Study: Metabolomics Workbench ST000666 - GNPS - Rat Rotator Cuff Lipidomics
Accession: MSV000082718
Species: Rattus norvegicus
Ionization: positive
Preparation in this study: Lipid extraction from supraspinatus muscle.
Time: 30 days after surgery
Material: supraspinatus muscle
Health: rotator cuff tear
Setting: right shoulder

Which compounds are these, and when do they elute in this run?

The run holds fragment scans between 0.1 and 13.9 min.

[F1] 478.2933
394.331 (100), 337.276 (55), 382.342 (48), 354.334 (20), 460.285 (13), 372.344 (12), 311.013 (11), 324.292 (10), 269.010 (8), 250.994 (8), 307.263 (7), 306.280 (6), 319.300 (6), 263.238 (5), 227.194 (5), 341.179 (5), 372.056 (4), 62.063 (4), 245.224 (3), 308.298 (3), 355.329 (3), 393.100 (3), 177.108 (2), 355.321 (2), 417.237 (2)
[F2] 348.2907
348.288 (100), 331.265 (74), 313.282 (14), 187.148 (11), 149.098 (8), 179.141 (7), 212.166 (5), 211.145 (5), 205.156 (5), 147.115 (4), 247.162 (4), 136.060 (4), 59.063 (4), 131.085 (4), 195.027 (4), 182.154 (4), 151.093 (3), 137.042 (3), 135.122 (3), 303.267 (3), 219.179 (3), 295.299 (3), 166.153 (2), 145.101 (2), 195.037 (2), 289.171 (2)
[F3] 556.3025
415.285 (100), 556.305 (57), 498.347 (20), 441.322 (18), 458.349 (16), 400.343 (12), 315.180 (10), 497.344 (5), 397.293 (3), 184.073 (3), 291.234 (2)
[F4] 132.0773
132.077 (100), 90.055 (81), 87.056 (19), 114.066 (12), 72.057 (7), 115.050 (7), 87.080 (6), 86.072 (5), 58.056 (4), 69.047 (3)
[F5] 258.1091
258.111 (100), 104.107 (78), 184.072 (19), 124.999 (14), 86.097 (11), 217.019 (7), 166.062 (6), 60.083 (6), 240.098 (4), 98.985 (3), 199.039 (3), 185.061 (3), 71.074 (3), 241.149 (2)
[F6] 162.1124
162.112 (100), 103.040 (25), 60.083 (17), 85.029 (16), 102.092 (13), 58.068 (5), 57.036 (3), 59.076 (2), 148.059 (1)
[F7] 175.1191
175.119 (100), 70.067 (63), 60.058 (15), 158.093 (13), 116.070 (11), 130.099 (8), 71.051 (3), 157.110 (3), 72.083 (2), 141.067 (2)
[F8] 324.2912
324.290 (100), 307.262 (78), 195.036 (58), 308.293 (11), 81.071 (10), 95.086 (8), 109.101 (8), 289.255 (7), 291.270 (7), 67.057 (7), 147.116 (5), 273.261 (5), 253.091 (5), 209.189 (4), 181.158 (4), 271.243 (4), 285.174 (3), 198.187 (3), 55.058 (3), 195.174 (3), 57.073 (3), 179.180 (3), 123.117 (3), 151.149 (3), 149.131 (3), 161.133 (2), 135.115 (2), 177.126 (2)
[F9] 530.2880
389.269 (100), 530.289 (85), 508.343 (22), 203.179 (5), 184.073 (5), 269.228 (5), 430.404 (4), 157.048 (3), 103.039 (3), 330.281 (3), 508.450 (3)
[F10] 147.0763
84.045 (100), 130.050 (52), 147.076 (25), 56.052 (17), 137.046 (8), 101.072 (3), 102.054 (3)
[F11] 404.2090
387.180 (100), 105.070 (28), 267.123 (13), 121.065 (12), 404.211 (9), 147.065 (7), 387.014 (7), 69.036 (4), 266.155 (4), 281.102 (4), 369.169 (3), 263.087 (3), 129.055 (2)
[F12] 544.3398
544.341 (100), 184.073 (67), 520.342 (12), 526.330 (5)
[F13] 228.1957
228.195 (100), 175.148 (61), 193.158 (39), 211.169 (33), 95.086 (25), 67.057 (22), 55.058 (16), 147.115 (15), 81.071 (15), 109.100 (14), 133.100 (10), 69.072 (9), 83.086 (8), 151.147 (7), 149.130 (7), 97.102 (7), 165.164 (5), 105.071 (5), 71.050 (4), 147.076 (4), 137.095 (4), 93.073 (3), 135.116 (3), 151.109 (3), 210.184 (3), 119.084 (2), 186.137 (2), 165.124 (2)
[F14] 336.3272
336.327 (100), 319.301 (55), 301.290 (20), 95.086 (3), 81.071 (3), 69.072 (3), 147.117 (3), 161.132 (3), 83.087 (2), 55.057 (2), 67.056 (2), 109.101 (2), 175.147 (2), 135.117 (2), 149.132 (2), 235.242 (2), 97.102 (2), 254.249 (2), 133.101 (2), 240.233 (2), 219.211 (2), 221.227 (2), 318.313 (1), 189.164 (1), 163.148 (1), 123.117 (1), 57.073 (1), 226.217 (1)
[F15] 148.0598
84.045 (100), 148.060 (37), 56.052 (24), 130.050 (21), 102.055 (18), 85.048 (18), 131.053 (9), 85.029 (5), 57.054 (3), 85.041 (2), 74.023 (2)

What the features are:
F1 (478.2933): Level 3: LPE 18:2 | C23H44NO7P | [M+H]+. tR 86 s.
Peaks:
460.285 C23H43NO6P+
337.276 C21H37O3+
324.292 C20H38NO2+
319.300 C22H39O+
307.263 C20H35O2+
306.280 C20H36NO+
263.238 C18H31O+
F2 (348.2907): Ion formula C22H38NO2+; adduct and structure open. Confidence 0.98. tR 90 s.
Peaks:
348.288 C22H38NO2+ precursor
331.265 C22H35O2+
303.267 C21H35O+
212.166 C12H22NO2+
187.148 C14H19+
182.154 C11H20NO+
131.085 C10H11+
F3 (556.3025): Ion formula C28H47NO8P+; adduct and structure open. Likely class: Glycerophospholipids. Confidence 0.94. tR 94 s.
Peaks:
556.305 C28H47NO8P+ precursor
415.285 C26H39O4+
F4 (132.0773): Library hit: Creatine; C4H9N3O2; [M+H]+; NC(=N)N(C)CC(=O)O. tR 20 s.
Peaks:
132.077 C4H10N3O2+ precursor
114.066 C4H8N3O+
90.055 C3H8NO2+
87.056 C3H7N2O+
F5 (258.1091): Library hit: Glycero-3-phosphocholine; C8H20NO6P; [M+H]+; C[N+](C)(C)CCOP(=O)([O-])OCC(O)CO. tR 21 s.
Peaks:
258.111 C8H21NO6P+ precursor
184.072 C5H15NO4P+
104.107 C5H14NO+
86.097 C5H12N+
F6 (162.1124): Ion formula C7H16NO3+; adduct and structure open. tR 20 s.
Peaks:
162.112 C7H16NO3+ precursor
103.040 C4H7O3+
102.092 C5H12NO+
85.029 C4H5O2+
F7 (175.1191): Level 2: Arginine | C6H14N4O2 | [M+H]+ | N=C(N)NCCCC(N)C(=O)O. tR 30 s.
Peaks:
175.119 C6H15N4O2+ precursor
158.093 C6H12N3O2+
130.099 C5H12N3O+
116.070 C5H10NO2+
F8 (324.2912): Ion formula C20H38NO2+; adduct and structure open. Confidence 0.92. tR 85 s.
Peaks:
324.290 C20H38NO2+ precursor
307.262 C20H35O2+
271.243 C20H31+
147.116 C11H15+
109.101 C8H13+
95.086 C7H11+
81.071 C6H9+
F9 (530.2880): Ion formula C26H45NO8P+; adduct and structure open. Likely class: Glycerophospholipids. Confidence 0.97. tR 83 s.
Peaks:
530.289 C26H45NO8P+ precursor
389.269 C24H37O4+
203.179 C15H23+
184.073 C5H15NO4P+
F10 (147.0763): Putatively Glutamine (C5H10N2O3, [M+H]+): N=C(O)CCC(N)C(=O)O. tR 20 s.
Peaks:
147.076 C5H11N2O3+ precursor
130.050 C5H8NO3+
101.072 C4H9N2O+
84.045 C4H6NO+
F11 (404.2090): Ion C22H30NO6+, likely [M+NH4]+ of C22H26O6; structure open. tR 33 s.
Structure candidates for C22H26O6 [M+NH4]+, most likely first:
Cc1ccc(C2OC3COC(c4ccc(C)cc4)OC3C(C(O)CO)O2)cc1, p=0.47
Cc1cccc(C2OC3COC(c4cccc(C)c4)OC3C(C(O)CO)O2)c1, p=0.06
Cc1ccccc1C1OC2COC(c3ccccc3C)OC2C(C(O)CO)O1, p=0.05
Cc1ccc(C2OCC(C3OC(c4ccc(C)cc4)OC3C(O)CO)O2)cc1, p=0.04
something else, p=0.38
Peaks:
404.211 C22H30NO6+ precursor
387.180 C22H27O6+
267.123 C14H19O5+
147.065 C6H11O4+
121.065 C8H9O+
105.070 C8H9+
F12 (544.3398): Ion C28H51NO7P+, likely [M+H]+ of C28H50NO7P; structure open. Confidence 0.90. tR 72 s.
Peaks:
544.341 C28H51NO7P+ precursor
526.330 C28H49NO6P+
184.073 C5H15NO4P+
F13 (228.1957): Ion formula C13H26NO2+; adduct and structure open. Confidence 1.00. tR 36 s.
Peaks:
228.195 C13H26NO2+ precursor
211.169 C13H23O2+
193.158 C13H21O+
175.148 C13H19+
165.164 C12H21+
151.147 C11H19+
105.071 C8H9+
97.102 C7H13+
95.086 C7H11+
83.086 C6H11+
81.071 C6H9+
F14 (336.3272): Ion formula C22H42NO+; adduct and structure open. tR 108 s.
Peaks:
336.327 C22H42NO+ precursor
319.301 C22H39O+
301.290 C22H37+
175.147 C13H19+
161.132 C12H17+
147.117 C11H15+
109.101 C8H13+
95.086 C7H11+
F15 (148.0598): [M+H]+ of glutamic acid (C5H9NO4); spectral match. OC(=O)C(N)CCC(=O)O. tR 20 s.
Peaks:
148.060 C5H10NO4+ precursor
130.050 C5H8NO3+
102.055 C4H8NO2+
85.029 C4H5O2+
84.045 C4H6NO+
